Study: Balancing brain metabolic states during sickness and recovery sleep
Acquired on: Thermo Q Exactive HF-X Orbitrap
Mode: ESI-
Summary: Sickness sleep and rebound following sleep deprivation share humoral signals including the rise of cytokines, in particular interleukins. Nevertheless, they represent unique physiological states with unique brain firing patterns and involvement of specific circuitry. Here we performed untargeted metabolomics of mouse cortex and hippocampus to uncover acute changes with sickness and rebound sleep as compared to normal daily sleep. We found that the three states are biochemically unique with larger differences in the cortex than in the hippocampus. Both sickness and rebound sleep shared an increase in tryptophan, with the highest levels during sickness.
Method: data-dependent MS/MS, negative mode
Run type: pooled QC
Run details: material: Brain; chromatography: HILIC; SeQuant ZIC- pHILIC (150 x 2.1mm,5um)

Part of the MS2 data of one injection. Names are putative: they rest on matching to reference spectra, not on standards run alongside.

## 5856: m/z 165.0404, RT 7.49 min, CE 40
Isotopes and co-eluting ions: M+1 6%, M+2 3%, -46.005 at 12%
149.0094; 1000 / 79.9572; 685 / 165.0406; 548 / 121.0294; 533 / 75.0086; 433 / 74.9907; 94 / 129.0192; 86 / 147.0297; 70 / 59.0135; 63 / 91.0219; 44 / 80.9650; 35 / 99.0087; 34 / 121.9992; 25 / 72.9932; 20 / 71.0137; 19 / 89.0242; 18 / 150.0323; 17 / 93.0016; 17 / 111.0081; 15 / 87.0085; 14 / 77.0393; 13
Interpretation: Ion formula C5H9O6-; adduct and structure open. Likely class: Organooxygen compounds.

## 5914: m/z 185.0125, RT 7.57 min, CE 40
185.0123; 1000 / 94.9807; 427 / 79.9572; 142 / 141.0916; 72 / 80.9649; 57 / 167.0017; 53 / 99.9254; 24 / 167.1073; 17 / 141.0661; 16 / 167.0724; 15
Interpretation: Ion C4H9O6S-, likely [M-H]- of C4H10O6S; structure open.
Possible structures for C4H10O6S [M-H]- (probability): O=S(=O)(O)CC(O)C(O)CO (in silico): 16%; 2,3-dihydroxypropoxymethanesulfonic acid, O=S(=O)(O)COCC(O)CO: 6%; O=S(=O)(O)C(CO)C(O)CO (in silico): 4%; not listed: 74%

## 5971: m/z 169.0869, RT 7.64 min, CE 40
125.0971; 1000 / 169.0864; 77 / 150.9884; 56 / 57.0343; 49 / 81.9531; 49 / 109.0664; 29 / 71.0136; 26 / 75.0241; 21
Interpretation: Ion C9H13O3-, likely [M-H]- of C9H14O3; structure open.
Possible structures for C9H14O3 [M-H]- (probability): 1,2,2-trimethyl-4-oxocyclopentane-1-carboxylic acid, CC1(C)CC(=O)CC1(C)C(=O)O: 6%; CC(=O)C1CC(C(=O)O)C1(C)C: 6%; 2,2-dimethyl-4-oxocyclohexane-1-carboxylic acid, CC1(C)CC(=O)CCC1C(=O)O: 3%; not listed: 85%

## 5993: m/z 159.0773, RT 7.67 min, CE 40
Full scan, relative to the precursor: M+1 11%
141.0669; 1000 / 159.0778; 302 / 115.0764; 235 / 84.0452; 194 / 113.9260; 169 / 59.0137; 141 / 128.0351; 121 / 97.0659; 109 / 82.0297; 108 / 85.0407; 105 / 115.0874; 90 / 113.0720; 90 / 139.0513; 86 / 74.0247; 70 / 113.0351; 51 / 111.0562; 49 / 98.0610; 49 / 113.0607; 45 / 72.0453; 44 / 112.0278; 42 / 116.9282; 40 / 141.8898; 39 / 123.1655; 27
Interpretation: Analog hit: Theanine | CCNC(=O)CCC(N)C(=O)O | [M-H]- | delta -14.0157 | -CH2. Ion C6H11N2O3-, neutral C6H12N2O3. The formula is firmer than the structure.

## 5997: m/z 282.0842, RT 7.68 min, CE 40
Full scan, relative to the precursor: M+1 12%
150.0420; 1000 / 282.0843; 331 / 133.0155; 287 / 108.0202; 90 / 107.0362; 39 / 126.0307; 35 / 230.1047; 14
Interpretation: [M-H]-, C10H13N5O5, N=c1nc(O)c2ncn(C3OC(CO)C(O)C3O)c2[nH]1, Guanosine [level 2]. Compound class: Nucleosides, nucleotides, and analogues > Purine nucleosides.

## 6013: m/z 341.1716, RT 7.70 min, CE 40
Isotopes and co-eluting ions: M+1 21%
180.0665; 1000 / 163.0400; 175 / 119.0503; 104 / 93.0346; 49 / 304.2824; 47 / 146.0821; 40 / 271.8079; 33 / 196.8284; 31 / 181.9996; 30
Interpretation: Ion C16H25N2O6-; neutral C16H26N2O6, RDBE 5; structure open.

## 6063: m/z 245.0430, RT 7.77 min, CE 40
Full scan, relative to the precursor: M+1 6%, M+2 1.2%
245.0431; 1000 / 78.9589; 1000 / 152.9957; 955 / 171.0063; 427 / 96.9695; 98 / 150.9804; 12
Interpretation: Ion formula C6H14O8P-; adduct and structure open.

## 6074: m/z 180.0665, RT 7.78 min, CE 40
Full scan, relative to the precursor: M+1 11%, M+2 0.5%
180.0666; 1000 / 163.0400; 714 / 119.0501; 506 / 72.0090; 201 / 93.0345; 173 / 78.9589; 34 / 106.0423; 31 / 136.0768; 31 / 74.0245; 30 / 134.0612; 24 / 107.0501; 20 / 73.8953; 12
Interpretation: Tyrosine, C9H11NO3, [M-H]-, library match (level 2). SMILES NC(Cc1ccc(O)cc1)C(=O)O The isomer 3-Hydroxyphenylalanine (NC(Cc1cccc(O)c1)C(=O)O) fits about as well.

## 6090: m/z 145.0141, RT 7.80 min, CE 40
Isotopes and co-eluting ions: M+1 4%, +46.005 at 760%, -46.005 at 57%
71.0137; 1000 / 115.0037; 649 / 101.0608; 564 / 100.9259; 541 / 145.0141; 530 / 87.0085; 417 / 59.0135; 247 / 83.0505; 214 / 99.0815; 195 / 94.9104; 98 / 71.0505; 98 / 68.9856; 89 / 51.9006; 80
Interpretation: Ion formula C5H5O5-; adduct and structure open.

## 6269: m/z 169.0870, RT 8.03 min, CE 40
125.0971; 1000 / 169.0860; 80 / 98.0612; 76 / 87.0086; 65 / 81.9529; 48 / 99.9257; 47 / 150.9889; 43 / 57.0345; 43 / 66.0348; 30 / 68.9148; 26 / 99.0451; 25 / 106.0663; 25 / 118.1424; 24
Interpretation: Ion C9H13O3-, likely [M-H]- of C9H14O3; structure open.
Possible structures for C9H14O3 [M-H]- (probability): CC(=O)C1CC(C(=O)O)C1(C)C: 7%; 2,2-dimethyl-4-oxocyclohexane-1-carboxylic acid, CC1(C)CC(=O)CCC1C(=O)O: 7%; 3,3-dimethyl-4-oxocyclohexane-1-carboxylic acid, CC1(C)CC(C(=O)O)CCC1=O: 5%; 2,2-dimethyl-5-oxocyclohexane-1-carboxylic acid, CC1(C)CCC(=O)CC1C(=O)O: 4%; 1-methyl-2-oxabicyclo[2.2.2]octane-3-carboxylic acid, CC12CCC(CC1)C(C(=O)O)O2: 3%; not listed: 74%

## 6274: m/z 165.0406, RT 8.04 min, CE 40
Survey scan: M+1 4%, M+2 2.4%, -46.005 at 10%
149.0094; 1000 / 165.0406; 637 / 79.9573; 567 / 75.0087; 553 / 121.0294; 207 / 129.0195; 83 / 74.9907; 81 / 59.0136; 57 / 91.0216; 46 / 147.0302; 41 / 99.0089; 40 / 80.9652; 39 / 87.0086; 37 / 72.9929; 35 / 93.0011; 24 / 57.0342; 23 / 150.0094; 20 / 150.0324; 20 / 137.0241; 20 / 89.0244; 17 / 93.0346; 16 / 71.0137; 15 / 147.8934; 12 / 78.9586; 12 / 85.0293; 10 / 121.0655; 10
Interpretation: Ion formula C5H9O6-; adduct and structure open.

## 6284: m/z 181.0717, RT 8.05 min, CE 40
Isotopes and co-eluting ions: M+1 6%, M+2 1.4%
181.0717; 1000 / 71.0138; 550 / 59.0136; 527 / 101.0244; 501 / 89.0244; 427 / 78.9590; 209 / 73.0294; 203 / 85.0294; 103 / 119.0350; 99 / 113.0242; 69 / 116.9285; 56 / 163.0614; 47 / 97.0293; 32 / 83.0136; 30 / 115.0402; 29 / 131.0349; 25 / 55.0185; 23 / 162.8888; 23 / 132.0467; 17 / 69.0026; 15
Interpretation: Tentative: Mannitol (C6H14O6, [M-H]-), C(O)C(O)C(O)C(O)C(O)CO, or a close isomer.

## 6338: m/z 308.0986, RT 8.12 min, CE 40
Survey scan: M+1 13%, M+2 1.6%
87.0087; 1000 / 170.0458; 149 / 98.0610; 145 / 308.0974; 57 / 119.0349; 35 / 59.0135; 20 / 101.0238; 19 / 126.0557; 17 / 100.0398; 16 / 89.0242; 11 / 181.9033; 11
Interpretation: [M-H]- of N-acetylneuraminate (C11H19NO9); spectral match. O=C(C)NC1C(O)CC(O)(C(=O)O)OC1C(O)C(O)CO Alternative with the same formula: Aceneuramic acid (CC(=O)NC(C(O)CC(=O)C(=O)O)C(O)C(O)C(O)CO). (Organooxygen compounds)

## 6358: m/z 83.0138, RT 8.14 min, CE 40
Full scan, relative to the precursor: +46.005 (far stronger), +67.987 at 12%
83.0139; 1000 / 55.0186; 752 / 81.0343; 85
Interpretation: Ion C4H3O2-, likely [M-H]- of C4H4O2; structure open.

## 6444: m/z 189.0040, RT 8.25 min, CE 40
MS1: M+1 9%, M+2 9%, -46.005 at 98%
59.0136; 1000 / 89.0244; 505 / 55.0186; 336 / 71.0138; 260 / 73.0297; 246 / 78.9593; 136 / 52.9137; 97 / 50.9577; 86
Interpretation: Ion formula C6H5O7-; adduct and structure open.

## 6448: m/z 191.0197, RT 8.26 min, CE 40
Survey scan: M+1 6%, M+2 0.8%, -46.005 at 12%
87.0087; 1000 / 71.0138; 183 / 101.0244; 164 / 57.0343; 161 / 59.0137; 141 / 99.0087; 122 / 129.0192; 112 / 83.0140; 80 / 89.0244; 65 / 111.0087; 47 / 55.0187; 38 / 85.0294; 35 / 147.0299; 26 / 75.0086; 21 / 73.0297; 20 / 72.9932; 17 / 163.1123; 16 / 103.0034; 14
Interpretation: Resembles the [M-H]- spectrum of 2-keto-3-deoxy-d-gluconic acid (O=C(O)C(=O)CC(O)C(O)CO, m/z 177.0405); the precursor differs by +O -H2. Likely C6H8O7, observed as [M-H]-. Suggests CH2 oxidized to a carbonyl. The formula is firmer than the structure.

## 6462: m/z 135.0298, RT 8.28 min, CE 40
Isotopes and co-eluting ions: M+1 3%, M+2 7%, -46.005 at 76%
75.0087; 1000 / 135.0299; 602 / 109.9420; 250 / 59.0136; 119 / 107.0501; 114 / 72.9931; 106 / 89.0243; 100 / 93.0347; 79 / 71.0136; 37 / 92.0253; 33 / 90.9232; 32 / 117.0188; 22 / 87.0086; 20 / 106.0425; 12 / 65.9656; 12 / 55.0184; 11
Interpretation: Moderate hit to Threonic acid, O=C(O)C(O)C(O)CO; C4H8O5 as [M-H]-. The formula is firmer than the structure.

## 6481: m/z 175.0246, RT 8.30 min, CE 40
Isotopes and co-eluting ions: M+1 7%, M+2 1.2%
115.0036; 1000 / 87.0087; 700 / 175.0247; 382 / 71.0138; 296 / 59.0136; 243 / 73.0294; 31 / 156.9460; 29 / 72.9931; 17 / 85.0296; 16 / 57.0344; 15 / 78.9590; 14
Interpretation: Ascorbic acid, C6H8O6, [M-H]-, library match (level 2). SMILES O=C1OC(C(O)CO)C(O)=C1O The spectrum does not separate it from OCC(O)c1oc(O)c(O)c1O. Class: Organoheterocyclic compounds / Dihydrofurans.

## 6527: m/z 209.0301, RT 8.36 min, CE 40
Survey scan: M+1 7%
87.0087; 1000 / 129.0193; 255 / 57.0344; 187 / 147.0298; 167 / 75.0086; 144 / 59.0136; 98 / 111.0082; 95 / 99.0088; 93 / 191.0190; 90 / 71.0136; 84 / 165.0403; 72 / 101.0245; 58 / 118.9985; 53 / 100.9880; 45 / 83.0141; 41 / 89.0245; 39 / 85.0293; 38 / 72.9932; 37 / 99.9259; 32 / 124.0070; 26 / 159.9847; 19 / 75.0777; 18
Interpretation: Ion formula C6H9O8-; adduct and structure open.

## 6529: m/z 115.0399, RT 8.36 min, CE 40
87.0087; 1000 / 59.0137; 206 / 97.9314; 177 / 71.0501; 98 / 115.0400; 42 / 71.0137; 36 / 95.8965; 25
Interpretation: Ion C5H7O3-, likely [M-H]- of C5H8O3; structure open.
Possible structures for C5H8O3 [M-H]- (probability): Ethyl pyruvate, CCOC(=O)C(C)=O: 19%; 1-hydroxycyclobutane-1-carboxylic acid, O=C(O)C1(O)CCC1: 6%; 3-ethenoxypropanoic acid, C=COCCC(=O)O: 6%; 2-ethoxyprop-2-enoic acid, C=C(OCC)C(=O)O: 6%; not listed: 63%

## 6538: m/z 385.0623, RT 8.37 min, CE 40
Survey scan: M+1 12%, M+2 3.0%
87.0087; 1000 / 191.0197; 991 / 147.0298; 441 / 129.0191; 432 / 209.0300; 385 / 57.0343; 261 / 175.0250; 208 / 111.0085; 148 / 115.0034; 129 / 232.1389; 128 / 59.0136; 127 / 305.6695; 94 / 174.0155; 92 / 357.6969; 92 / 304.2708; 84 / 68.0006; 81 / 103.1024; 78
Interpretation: Tentative composition C12H17O14-. This ion alone may not settle the call.

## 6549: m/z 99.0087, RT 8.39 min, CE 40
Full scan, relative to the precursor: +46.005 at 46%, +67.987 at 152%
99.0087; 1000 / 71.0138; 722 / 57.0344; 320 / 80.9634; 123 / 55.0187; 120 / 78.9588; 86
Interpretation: Ion C4H3O3-, likely [M-H]- of C4H4O3; structure open.
